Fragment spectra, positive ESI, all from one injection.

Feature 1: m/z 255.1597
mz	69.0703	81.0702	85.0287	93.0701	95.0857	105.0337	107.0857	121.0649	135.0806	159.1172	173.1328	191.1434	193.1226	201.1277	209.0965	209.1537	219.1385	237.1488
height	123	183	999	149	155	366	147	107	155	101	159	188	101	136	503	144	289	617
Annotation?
Ion formula C14H23O4+; adduct and structure open. Confidence 0.91. Observed at 3.7 min.
Peak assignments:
- 69.0703 C5H9+
- 81.0702 C6H9+
- 85.0287 C4H5O2+
- 93.0701 C7H9+
- 95.0857 C7H11+
- 105.0337 C7H5O+
- 107.0857 C8H11+
- 121.0649 C8H9O+
- 135.0806 C9H11O+
- 159.1172 C12H15+ (C2H8O4 lost)
- 173.1328 C13H17+ (CH6O4 lost)
- 191.1434 C13H19O+ (CH2O2 + H2O lost)
- 193.1226 C12H17O2+ (C2H6O2 lost)
- 201.1277 C14H17O+ (3 H2O lost)
- 209.1537 C13H21O2+ (CH2O2 lost)
- 219.1385 C14H19O2+ (2 H2O lost)
- 237.1488 C14H21O3+ (H2O lost)

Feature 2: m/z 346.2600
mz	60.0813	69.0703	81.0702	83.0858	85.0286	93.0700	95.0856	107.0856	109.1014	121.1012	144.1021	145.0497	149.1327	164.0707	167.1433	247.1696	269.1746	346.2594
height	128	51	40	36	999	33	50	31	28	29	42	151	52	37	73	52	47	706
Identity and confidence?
CAR 11:0;O, C18H35NO5, [M+H]+; acylcarnitine by its class-specific fragments. The places of the oxygens and of any double bond are not determined. Observed at 3.6 min.
Peak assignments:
- 60.0813 C3H10N+
- 69.0703 C5H9+
- 81.0702 C6H9+
- 85.0286 C4H5O2+
- 95.0856 C7H11+
- 144.1021 C7H14NO2+
- 145.0497 C6H9O4+
- 149.1327 C11H17+
- 167.1433 C11H19O+
- 247.1696 C16H23O2+ (C2H13NO3 lost)
- 269.1746 C15H25O4+ (C3H11NO lost)
- 346.2594 C18H36NO5+ precursor

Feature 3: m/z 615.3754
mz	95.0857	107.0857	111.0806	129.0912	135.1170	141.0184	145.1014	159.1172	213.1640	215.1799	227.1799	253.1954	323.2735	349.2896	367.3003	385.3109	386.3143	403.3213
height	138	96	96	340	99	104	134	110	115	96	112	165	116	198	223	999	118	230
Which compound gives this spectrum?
Likely formula C32H54O11 ([M+H]+, ion C32H55O11+). Class: Steroids and steroid derivatives. Confidence 0.96. Observed at 3.8 min.
Peak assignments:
- 95.0857 C7H11+
- 107.0857 C8H11+
- 111.0806 C7H11O+
- 129.0912 C7H13O2+
- 135.1170 C10H15+
- 141.0184 C6H5O4+
- 145.1014 C11H13+
- 159.1172 C12H15+
- 213.1640 C16H21+
- 215.1799 C16H23+
- 227.1799 C17H23+
- 253.1954 C19H25+
- 323.2735 C24H35+
- 385.3109 C26H41O2+
- 403.3213 C26H43O3+

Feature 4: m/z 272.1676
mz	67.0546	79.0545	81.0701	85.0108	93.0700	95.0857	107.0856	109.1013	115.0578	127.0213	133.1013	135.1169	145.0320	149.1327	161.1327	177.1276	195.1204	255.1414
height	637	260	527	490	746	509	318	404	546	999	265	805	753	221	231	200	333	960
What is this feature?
Ion formula C14H26NO2S+; adduct and structure open. Confidence 0.93. Observed at 3.6 min.
Peak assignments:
- 67.0546 C5H7+
- 79.0545 C6H7+
- 81.0701 C6H9+
- 85.0108 C4H5S+
- 93.0700 C7H9+
- 95.0857 C7H11+
- 107.0856 C8H11+
- 109.1013 C8H13+
- 115.0578 C6H11S+
- 127.0213 C6H7OS+
- 135.1169 C10H15+
- 145.0320 C6H9O2S+
- 149.1327 C11H17+
- 161.1327 C12H17+
- 177.1276 C12H17O+ (C2H9NOS lost)
- 195.1204 C12H19S+ (C2H7NO2 lost)
- 255.1414 C14H23O2S+ (NH3 lost)

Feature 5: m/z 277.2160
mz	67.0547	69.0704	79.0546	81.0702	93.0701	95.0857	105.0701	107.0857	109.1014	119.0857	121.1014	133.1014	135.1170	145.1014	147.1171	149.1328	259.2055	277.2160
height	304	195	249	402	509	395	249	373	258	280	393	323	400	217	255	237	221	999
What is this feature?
Ion formula C18H29O2+; adduct and structure open. Confidence 1.00. Observed at 3.8 min.
Peak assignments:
- 67.0547 C5H7+
- 69.0704 C5H9+
- 79.0546 C6H7+
- 81.0702 C6H9+
- 93.0701 C7H9+
- 95.0857 C7H11+
- 105.0701 C8H9+
- 107.0857 C8H11+
- 109.1014 C8H13+
- 119.0857 C9H11+
- 135.1170 C10H15+
- 145.1014 C11H13+
- 147.1171 C11H15+
- 149.1328 C11H17+
- 259.2055 C18H27O+ (H2O lost)
- 277.2160 C18H29O2+ precursor

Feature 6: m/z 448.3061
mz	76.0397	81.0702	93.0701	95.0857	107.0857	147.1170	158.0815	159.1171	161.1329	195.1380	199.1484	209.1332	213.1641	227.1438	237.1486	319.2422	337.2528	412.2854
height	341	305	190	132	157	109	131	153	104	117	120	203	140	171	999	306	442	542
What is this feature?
Ion formula C26H42NO5+; adduct and structure open. Class: Steroids and steroid derivatives. Confidence 1.00. Observed at 3.7 min.
Peak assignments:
- 76.0397 C2H6NO2+
- 81.0702 C6H9+
- 93.0701 C7H9+
- 95.0857 C7H11+
- 107.0857 C8H11+
- 147.1170 C11H15+
- 158.0815 C7H12NO3+
- 159.1171 C12H15+
- 161.1329 C12H17+
- 195.1380 C12H19O2+
- 199.1484 C15H19+
- 209.1332 C16H17+
- 213.1641 C16H21+
- 227.1438 C16H19O+
- 237.1486 C14H21O3+
- 319.2422 C24H31+
- 337.2528 C24H33O+
- 412.2854 C26H38NO3+ (2 H2O lost)

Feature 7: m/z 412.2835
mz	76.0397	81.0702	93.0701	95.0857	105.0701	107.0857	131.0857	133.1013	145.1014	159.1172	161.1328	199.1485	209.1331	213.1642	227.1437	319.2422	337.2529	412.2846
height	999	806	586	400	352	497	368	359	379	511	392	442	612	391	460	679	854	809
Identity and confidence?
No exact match. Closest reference: Glycoursodeoxycholic acid, CC(CCC(=O)NCC(=O)O)C1CCC2C3C(O)CC4CC(O)CCC4(C)C3CCC12C ([M+H-2H2O]+ 414.3003), shifted by -2.0157 (-H2). Ion formula C26H38NO3+. Treat the relationship as a lead only. Co-elutes with scan 6, which gives this ion as a fragment: possibly formed in the source. Observed at 3.7 min.
Peak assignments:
- 76.0397 C2H6NO2+
- 81.0702 C6H9+
- 93.0701 C7H9+
- 95.0857 C7H11+
- 105.0701 C8H9+
- 107.0857 C8H11+
- 131.0857 C10H11+
- 145.1014 C11H13+
- 159.1172 C12H15+
- 161.1328 C12H17+
- 199.1485 C15H19+
- 209.1331 C16H17+
- 213.1642 C16H21+
- 227.1437 C16H19O+
- 319.2422 C24H31+ (C2H7NO3 lost)
- 337.2529 C24H33O+ (C2H5NO2 lost)
- 412.2846 C26H38NO3+ precursor

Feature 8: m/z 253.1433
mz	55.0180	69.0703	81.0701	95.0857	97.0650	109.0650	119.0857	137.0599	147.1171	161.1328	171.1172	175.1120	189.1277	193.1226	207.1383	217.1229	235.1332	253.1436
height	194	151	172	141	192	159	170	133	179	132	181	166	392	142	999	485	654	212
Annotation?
Ion formula C14H21O4+; adduct and structure open. Confidence 1.00. Observed at 3.8 min.
Peak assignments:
- 55.0180 C3H3O+
- 69.0703 C5H9+
- 81.0701 C6H9+
- 95.0857 C7H11+
- 97.0650 C6H9O+
- 109.0650 C7H9O+
- 119.0857 C9H11+
- 137.0599 C8H9O2+
- 147.1171 C11H15+
- 161.1328 C12H17+ (C2H4O4 lost)
- 171.1172 C13H15+ (CH6O4 lost)
- 175.1120 C12H15O+ (C2H6O3 lost)
- 189.1277 C13H17O+ (CH2O2 + H2O lost)
- 193.1226 C12H17O2+ (C2H4O2 lost)
- 207.1383 C13H19O2+ (CH2O2 lost)
- 217.1229 C14H17O2+ (2 H2O lost)
- 235.1332 C14H19O3+ (H2O lost)
- 253.1436 C14H21O4+ precursor

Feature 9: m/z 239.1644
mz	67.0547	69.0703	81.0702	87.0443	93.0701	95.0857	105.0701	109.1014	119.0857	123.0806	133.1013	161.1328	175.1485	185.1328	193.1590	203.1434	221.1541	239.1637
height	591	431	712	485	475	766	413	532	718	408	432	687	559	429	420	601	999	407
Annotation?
Ion formula C14H23O3+; adduct and structure open. Confidence 0.99. Observed at 3.8 min.
Peak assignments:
- 67.0547 C5H7+
- 69.0703 C5H9+
- 81.0702 C6H9+
- 87.0443 C4H7O2+
- 93.0701 C7H9+
- 95.0857 C7H11+
- 105.0701 C8H9+
- 109.1014 C8H13+
- 119.0857 C9H11+
- 123.0806 C8H11O+
- 161.1328 C12H17+ (C2H6O3 lost)
- 175.1485 C13H19+ (CH2O2 + H2O lost)
- 185.1328 C14H17+ (3 H2O lost)
- 193.1590 C13H21O+ (CH2O2 lost)
- 203.1434 C14H19O+ (2 H2O lost)
- 221.1541 C14H21O2+ (H2O lost)
- 239.1637 C14H23O3+ precursor

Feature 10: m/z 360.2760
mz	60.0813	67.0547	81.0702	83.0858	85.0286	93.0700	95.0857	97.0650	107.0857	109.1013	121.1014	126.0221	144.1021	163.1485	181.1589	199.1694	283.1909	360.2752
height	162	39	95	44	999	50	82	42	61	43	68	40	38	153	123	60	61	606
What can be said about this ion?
Level 3: CAR 12:0;O | C19H37NO5 | [M+H]+. Only the carbons, unsaturation and extra oxygens of the chain are known. Observed at 3.7 min.
Peak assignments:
- 60.0813 C3H10N+
- 81.0702 C6H9+
- 83.0858 C6H11+
- 85.0286 C4H5O2+
- 93.0700 C7H9+
- 95.0857 C7H11+
- 97.0650 C6H9O+
- 107.0857 C8H11+
- 109.1013 C8H13+
- 163.1485 C12H19+
- 181.1589 C12H21O+
- 199.1694 C12H23O2+
- 283.1909 C16H27O4+ (C3H11NO lost)
- 360.2752 C19H38NO5+ precursor

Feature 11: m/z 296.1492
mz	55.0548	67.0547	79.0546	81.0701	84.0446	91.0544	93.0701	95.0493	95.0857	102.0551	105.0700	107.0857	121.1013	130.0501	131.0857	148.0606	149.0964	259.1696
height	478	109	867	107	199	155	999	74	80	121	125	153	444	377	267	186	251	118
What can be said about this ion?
Likely formula C15H21NO5 ([M+H]+, ion C15H22NO5+). Class: Carboxylic acids and derivatives. Confidence 0.90. Observed at 3.6 min.
Peak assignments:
- 55.0548 C4H7+
- 67.0547 C5H7+
- 79.0546 C6H7+
- 81.0701 C6H9+
- 84.0446 C4H6NO+
- 91.0544 C7H7+
- 93.0701 C7H9+
- 95.0493 C6H7O+
- 95.0857 C7H11+
- 102.0551 C4H8NO2+
- 105.0700 C8H9+
- 107.0857 C8H11+
- 130.0501 C5H8NO3+
- 131.0857 C10H11+
- 148.0606 C5H10NO4+
- 149.0964 C10H13O+

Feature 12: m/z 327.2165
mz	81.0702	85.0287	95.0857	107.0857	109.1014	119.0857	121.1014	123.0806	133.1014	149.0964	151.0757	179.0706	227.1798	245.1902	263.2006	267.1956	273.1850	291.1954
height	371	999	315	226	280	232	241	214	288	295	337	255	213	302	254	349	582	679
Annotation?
Ion formula C18H31O5+; adduct and structure open. Another ion of the same compound would help confirm this. Confidence 0.97. Observed at 3.8 min.
Peak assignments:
- 81.0702 C6H9+
- 85.0287 C4H5O2+
- 95.0857 C7H11+
- 107.0857 C8H11+
- 109.1014 C8H13+
- 119.0857 C9H11+
- 123.0806 C8H11O+
- 149.0964 C10H13O+
- 151.0757 C9H11O2+
- 179.0706 C10H11O3+
- 227.1798 C17H23+
- 245.1902 C17H25O+ (CH6O4 lost)
- 263.2006 C17H27O2+ (CH2O2 + H2O lost)
- 267.1956 C16H27O3+ (C2H4O2 lost)
- 273.1850 C18H25O2+ (3 H2O lost)
- 291.1954 C18H27O3+ (2 H2O lost)

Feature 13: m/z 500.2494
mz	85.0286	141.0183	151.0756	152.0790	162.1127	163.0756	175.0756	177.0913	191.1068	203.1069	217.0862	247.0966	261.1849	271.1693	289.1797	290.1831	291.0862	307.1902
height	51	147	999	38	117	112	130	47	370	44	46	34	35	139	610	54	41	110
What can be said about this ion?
Likely formula C24H34O10 ([M+NH4]+, ion C24H38NO10+). Confidence 0.99. Observed at 3.7 min.
Peak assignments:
- 85.0286 C4H5O2+
- 141.0183 C6H5O4+
- 151.0756 C9H11O2+
- 162.1127 C7H16NO3+
- 163.0756 C10H11O2+
- 175.0756 C11H11O2+
- 177.0913 C11H13O2+
- 191.1068 C12H15O2+
- 203.1069 C13H15O2+
- 217.0862 C13H13O3+
- 271.1693 C18H23O2+
- 289.1797 C18H25O3+
- 307.1902 C18H27O4+

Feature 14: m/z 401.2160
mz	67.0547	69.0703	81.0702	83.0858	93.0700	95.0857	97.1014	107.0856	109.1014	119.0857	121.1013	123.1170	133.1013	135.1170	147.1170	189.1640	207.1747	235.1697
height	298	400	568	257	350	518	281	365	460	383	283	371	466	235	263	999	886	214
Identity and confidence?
Ion formula C20H33O8+; adduct and structure open. Confidence 0.93. Observed at 3.8 min.
Peak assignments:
- 67.0547 C5H7+
- 69.0703 C5H9+
- 81.0702 C6H9+
- 83.0858 C6H11+
- 93.0700 C7H9+
- 95.0857 C7H11+
- 97.1014 C7H13+
- 107.0856 C8H11+
- 109.1014 C8H13+
- 119.0857 C9H11+
- 123.1170 C9H15+
- 135.1170 C10H15+
- 147.1170 C11H15+
- 189.1640 C14H21+
- 207.1747 C14H23O+
- 235.1697 C15H23O2+

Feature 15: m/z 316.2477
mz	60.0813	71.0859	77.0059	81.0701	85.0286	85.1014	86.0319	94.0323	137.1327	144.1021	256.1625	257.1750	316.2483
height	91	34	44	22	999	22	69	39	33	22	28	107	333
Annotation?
C17H33NO4, seen as [M+H]+: CAR 10:0. The spectrum gives chain length, not branching or attachment site. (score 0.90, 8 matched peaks). Observed at 3.8 min.
Peak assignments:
- 60.0813 C3H10N+
- 71.0859 C5H11+
- 81.0701 C6H9+
- 85.0286 C4H5O2+
- 85.1014 C6H13+
- 144.1021 C7H14NO2+
- 257.1750 C14H25O4+ (C3H9N lost)
- 316.2483 C17H34NO4+ precursor

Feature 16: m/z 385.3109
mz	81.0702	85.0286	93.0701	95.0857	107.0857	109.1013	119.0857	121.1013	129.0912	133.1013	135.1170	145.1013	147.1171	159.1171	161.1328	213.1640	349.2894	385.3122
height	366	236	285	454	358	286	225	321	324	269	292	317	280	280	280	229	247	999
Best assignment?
Ion formula C26H41O2+; adduct and structure open. Confidence 1.00. Observed at 3.8 min.
Peak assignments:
- 81.0702 C6H9+
- 85.0286 C4H5O2+
- 93.0701 C7H9+
- 95.0857 C7H11+
- 107.0857 C8H11+
- 109.1013 C8H13+
- 119.0857 C9H11+
- 129.0912 C7H13O2+
- 135.1170 C10H15+
- 145.1013 C11H13+
- 147.1171 C11H15+
- 159.1171 C12H15+
- 161.1328 C12H17+
- 213.1640 C16H21+
- 349.2894 C26H37+ (2 H2O lost)
- 385.3122 C26H41O2+ precursor

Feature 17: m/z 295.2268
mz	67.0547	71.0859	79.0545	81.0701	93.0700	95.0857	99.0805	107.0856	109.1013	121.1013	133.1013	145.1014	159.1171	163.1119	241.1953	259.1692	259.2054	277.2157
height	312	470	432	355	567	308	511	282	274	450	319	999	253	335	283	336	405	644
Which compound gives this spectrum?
Ion formula C18H31O3+; adduct and structure open. Confidence 1.00. Observed at 3.6 min.
Peak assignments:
- 67.0547 C5H7+
- 71.0859 C5H11+
- 79.0545 C6H7+
- 81.0701 C6H9+
- 93.0700 C7H9+
- 95.0857 C7H11+
- 99.0805 C6H11O+
- 107.0856 C8H11+
- 109.1013 C8H13+
- 145.1014 C11H13+
- 159.1171 C12H15+
- 163.1119 C11H15O+
- 241.1953 C18H25+ (3 H2O lost)
- 259.2054 C18H27O+ (2 H2O lost)
- 277.2157 C18H29O2+ (H2O lost)

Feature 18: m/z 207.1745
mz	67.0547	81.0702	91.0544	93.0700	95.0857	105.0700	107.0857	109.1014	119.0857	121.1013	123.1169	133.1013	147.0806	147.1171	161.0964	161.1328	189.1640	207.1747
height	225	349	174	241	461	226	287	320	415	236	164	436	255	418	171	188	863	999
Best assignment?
Ion formula C14H23O+; adduct and structure open. Confidence 1.00. Observed at 3.6 min.
Peak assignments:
- 67.0547 C5H7+
- 81.0702 C6H9+
- 91.0544 C7H7+
- 93.0700 C7H9+
- 95.0857 C7H11+
- 105.0700 C8H9+
- 107.0857 C8H11+
- 109.1014 C8H13+ (C6H10O lost)
- 119.0857 C9H11+ (C5H12O lost)
- 123.1169 C9H15+ (C5H8O lost)
- 147.1171 C11H15+ (C3H8O lost)
- 161.1328 C12H17+ (C2H6O lost)
- 189.1640 C14H21+ (H2O lost)
- 207.1747 C14H23O+ precursor

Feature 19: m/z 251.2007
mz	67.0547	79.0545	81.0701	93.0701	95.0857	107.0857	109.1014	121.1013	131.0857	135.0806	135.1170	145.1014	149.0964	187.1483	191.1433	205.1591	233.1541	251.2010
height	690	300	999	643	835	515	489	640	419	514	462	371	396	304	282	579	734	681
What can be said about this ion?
Ion formula C16H27O2+; adduct and structure open. Class: Fatty Acyls. Confidence 1.00. Observed at 3.7 min.
Peak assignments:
- 67.0547 C5H7+
- 79.0545 C6H7+
- 81.0701 C6H9+
- 93.0701 C7H9+
- 95.0857 C7H11+
- 107.0857 C8H11+
- 109.1014 C8H13+
- 131.0857 C10H11+
- 135.0806 C9H11O+
- 135.1170 C10H15+
- 149.0964 C10H13O+
- 187.1483 C14H19+ (C2H8O2 lost)
- 191.1433 C13H19O+ (C3H8O lost)
- 205.1591 C14H21O+ (C2H6O lost)
- 251.2010 C16H27O2+ precursor

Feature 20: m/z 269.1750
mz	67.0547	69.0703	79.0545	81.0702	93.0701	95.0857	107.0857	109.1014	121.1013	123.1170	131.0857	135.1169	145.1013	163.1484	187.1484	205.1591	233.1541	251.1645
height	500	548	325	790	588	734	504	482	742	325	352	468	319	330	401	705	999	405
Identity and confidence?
Ion formula C15H25O4+; adduct and structure open. Confidence 1.00. Observed at 3.7 min.
Peak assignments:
- 67.0547 C5H7+
- 69.0703 C5H9+
- 79.0545 C6H7+
- 81.0702 C6H9+
- 93.0701 C7H9+
- 95.0857 C7H11+
- 107.0857 C8H11+
- 109.1014 C8H13+
- 123.1170 C9H15+
- 131.0857 C10H11+
- 135.1169 C10H15+
- 145.1013 C11H13+
- 163.1484 C12H19+
- 187.1484 C14H19+ (CH6O4 lost)
- 205.1591 C14H21O+ (CH2O2 + H2O lost)
- 233.1541 C15H21O2+ (2 H2O lost)
- 251.1645 C15H23O3+ (H2O lost)

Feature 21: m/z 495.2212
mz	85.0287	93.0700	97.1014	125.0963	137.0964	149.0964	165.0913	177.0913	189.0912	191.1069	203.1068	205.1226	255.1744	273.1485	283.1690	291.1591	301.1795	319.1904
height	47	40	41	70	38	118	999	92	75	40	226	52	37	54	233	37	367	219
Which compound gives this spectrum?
Ion formula C25H35O10+; adduct and structure open. Confidence 0.94. Observed at 3.7 min.
Peak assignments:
- 85.0287 C4H5O2+
- 97.1014 C7H13+
- 125.0963 C8H13O+
- 149.0964 C10H13O+
- 165.0913 C10H13O2+
- 177.0913 C11H13O2+
- 189.0912 C12H13O2+
- 191.1069 C12H15O2+
- 203.1068 C13H15O2+
- 205.1226 C13H17O2+
- 273.1485 C17H21O3+
- 283.1690 C19H23O2+
- 301.1795 C19H25O3+
- 319.1904 C19H27O4+

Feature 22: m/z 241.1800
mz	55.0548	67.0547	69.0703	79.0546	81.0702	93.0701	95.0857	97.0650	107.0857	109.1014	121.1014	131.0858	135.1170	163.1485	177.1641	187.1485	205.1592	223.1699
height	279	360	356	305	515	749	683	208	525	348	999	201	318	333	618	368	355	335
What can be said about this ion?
Ion formula C14H25O3+; adduct and structure open. Confidence 0.99. Observed at 3.8 min.
Peak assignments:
- 55.0548 C4H7+
- 67.0547 C5H7+
- 69.0703 C5H9+
- 79.0546 C6H7+
- 81.0702 C6H9+
- 93.0701 C7H9+
- 95.0857 C7H11+
- 97.0650 C6H9O+
- 107.0857 C8H11+
- 109.1014 C8H13+
- 131.0858 C10H11+
- 135.1170 C10H15+
- 163.1485 C12H19+ (C2H6O3 lost)
- 177.1641 C13H21+ (CH2O2 + H2O lost)
- 187.1485 C14H19+ (3 H2O lost)
- 205.1592 C14H21O+ (2 H2O lost)
- 223.1699 C14H23O2+ (H2O lost)

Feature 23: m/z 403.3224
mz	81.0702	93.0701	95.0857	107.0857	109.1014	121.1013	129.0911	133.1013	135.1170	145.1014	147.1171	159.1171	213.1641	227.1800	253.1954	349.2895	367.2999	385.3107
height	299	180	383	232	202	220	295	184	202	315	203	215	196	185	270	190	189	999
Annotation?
Ion formula C26H43O3+; adduct and structure open. Class: Steroids and steroid derivatives. Confidence 1.00. Observed at 3.8 min.
Peak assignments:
- 81.0702 C6H9+
- 93.0701 C7H9+
- 95.0857 C7H11+
- 107.0857 C8H11+
- 109.1014 C8H13+
- 129.0911 C7H13O2+
- 135.1170 C10H15+
- 145.1014 C11H13+
- 147.1171 C11H15+
- 159.1171 C12H15+
- 213.1641 C16H21+
- 227.1800 C17H23+
- 349.2895 C26H37+ (3 H2O lost)
- 367.2999 C26H39O+ (2 H2O lost)
- 385.3107 C26H41O2+ (H2O lost)

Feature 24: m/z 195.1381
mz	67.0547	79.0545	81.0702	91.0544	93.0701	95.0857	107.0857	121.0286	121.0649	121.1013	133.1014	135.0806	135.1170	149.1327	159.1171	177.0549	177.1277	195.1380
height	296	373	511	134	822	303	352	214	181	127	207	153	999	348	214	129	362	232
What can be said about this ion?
Ion formula C12H19O2+; adduct and structure open. Confidence 1.00. Observed at 3.6 min.
Peak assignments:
- 67.0547 C5H7+
- 79.0545 C6H7+
- 81.0702 C6H9+
- 91.0544 C7H7+
- 93.0701 C7H9+
- 95.0857 C7H11+
- 107.0857 C8H11+ (C4H8O2 lost)
- 121.0649 C8H9O+ (C4H10O lost)
- 135.0806 C9H11O+ (C3H8O lost)
- 135.1170 C10H15+ (C2H4O2 lost)
- 149.1327 C11H17+ (CH2O2 lost)
- 159.1171 C12H15+ (2 H2O lost)
- 177.1277 C12H17O+ (H2O lost)
- 195.1380 C12H19O2+ precursor

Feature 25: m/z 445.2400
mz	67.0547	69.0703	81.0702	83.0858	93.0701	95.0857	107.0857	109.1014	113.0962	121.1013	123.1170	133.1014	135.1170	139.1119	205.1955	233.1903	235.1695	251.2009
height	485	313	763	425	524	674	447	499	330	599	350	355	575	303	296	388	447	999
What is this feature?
Ion formula C22H37O9+; adduct and structure open. Confidence 0.96. Observed at 3.7 min.
Peak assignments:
- 67.0547 C5H7+
- 69.0703 C5H9+
- 81.0702 C6H9+
- 83.0858 C6H11+
- 93.0701 C7H9+
- 95.0857 C7H11+
- 107.0857 C8H11+
- 109.1014 C8H13+
- 113.0962 C7H13O+
- 123.1170 C9H15+
- 135.1170 C10H15+
- 139.1119 C9H15O+
- 205.1955 C15H25+
- 233.1903 C16H25O+
- 235.1695 C15H23O2+
- 251.2009 C16H27O2+

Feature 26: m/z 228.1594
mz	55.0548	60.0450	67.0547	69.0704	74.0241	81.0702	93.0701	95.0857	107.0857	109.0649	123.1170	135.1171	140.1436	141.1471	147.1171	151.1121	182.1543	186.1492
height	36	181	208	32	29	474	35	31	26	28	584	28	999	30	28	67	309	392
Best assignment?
Level 3: related to the [M+H]+ ion of 1-acetamido-4-methylcyclohexane-1-carboxylic acid, CC(=O)NC1(C(=O)O)CCC(C)CC1, with +C2H4 (+28.0313 Da). Likely C12H21NO3, observed as [M+H]+. Treat the relationship as a lead only. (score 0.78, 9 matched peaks). Observed at 3.7 min.
Peak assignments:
- 55.0548 C4H7+
- 60.0450 C2H6NO+
- 67.0547 C5H7+
- 69.0704 C5H9+
- 81.0702 C6H9+
- 93.0701 C7H9+
- 95.0857 C7H11+
- 123.1170 C9H15+
- 140.1436 C9H18N+ (C3H4O3 lost)
- 182.1543 C11H20NO+ (CH2O2 lost)
- 186.1492 C10H20NO2+ (C2H2O lost)

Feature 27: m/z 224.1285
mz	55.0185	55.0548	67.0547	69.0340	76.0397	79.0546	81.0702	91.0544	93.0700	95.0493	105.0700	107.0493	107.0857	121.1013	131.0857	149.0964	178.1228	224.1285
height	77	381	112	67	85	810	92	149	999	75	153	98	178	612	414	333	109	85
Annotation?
Ion formula C12H18NO3+; adduct and structure open. Class: Carboxylic acids and derivatives. Confidence 1.00. Observed at 3.6 min.
Peak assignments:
- 55.0185 C3H3O+
- 55.0548 C4H7+
- 67.0547 C5H7+
- 69.0340 C4H5O+
- 76.0397 C2H6NO2+
- 79.0546 C6H7+
- 81.0702 C6H9+
- 91.0544 C7H7+
- 93.0700 C7H9+
- 95.0493 C6H7O+
- 105.0700 C8H9+
- 107.0493 C7H7O+
- 107.0857 C8H11+
- 131.0857 C10H11+ (C2H7NO3 lost)
- 149.0964 C10H13O+ (C2H5NO2 lost)
- 178.1228 C11H16NO+ (CH2O2 lost)
- 224.1285 C12H18NO3+ precursor

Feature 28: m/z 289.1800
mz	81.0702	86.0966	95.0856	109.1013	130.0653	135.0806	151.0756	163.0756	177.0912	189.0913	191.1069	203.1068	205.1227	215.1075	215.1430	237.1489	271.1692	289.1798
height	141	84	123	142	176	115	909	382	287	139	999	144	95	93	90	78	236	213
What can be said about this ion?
Ion formula C18H25O3+; adduct and structure open. Confidence 0.99. Observed at 3.7 min.
Peak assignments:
- 81.0702 C6H9+
- 95.0856 C7H11+
- 109.1013 C8H13+
- 135.0806 C9H11O+
- 151.0756 C9H11O2+
- 163.0756 C10H11O2+
- 177.0912 C11H13O2+
- 189.0913 C12H13O2+
- 191.1069 C12H15O2+ (C6H10O lost)
- 203.1068 C13H15O2+ (C5H10O lost)
- 205.1227 C13H17O2+ (C5H8O lost)
- 215.1075 C14H15O2+ (C4H10O lost)
- 215.1430 C15H19O+ (C3H6O2 lost)
- 237.1489 C14H21O3+ (C4H4 lost)
- 271.1692 C18H23O2+ (H2O lost)
- 289.1798 C18H25O3+ precursor

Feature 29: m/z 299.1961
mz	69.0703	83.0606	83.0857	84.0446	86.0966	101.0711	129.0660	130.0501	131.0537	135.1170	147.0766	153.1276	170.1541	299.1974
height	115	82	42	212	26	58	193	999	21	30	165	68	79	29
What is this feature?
Ion formula C15H27N2O4+; adduct and structure open. Class: Carboxylic acids and derivatives. Confidence 1.00. Observed at 3.8 min.
Peak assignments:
- 69.0703 C5H9+
- 83.0606 C4H7N2+
- 83.0857 C6H11+
- 84.0446 C4H6NO+
- 101.0711 C4H9N2O+
- 129.0660 C5H9N2O2+
- 130.0501 C5H8NO3+
- 147.0766 C5H11N2O3+
- 153.1276 C10H17O+
- 170.1541 C10H20NO+
- 299.1974 C15H27N2O4+ precursor

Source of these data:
Sample origin: Homo sapiens
Acquired on: Q Exactive
Run details: clinical group: healthy; extract: methanol; method: C18 positive ESI, Q Exactive; material: urine
Study: Amerindians UrbanizationGradient
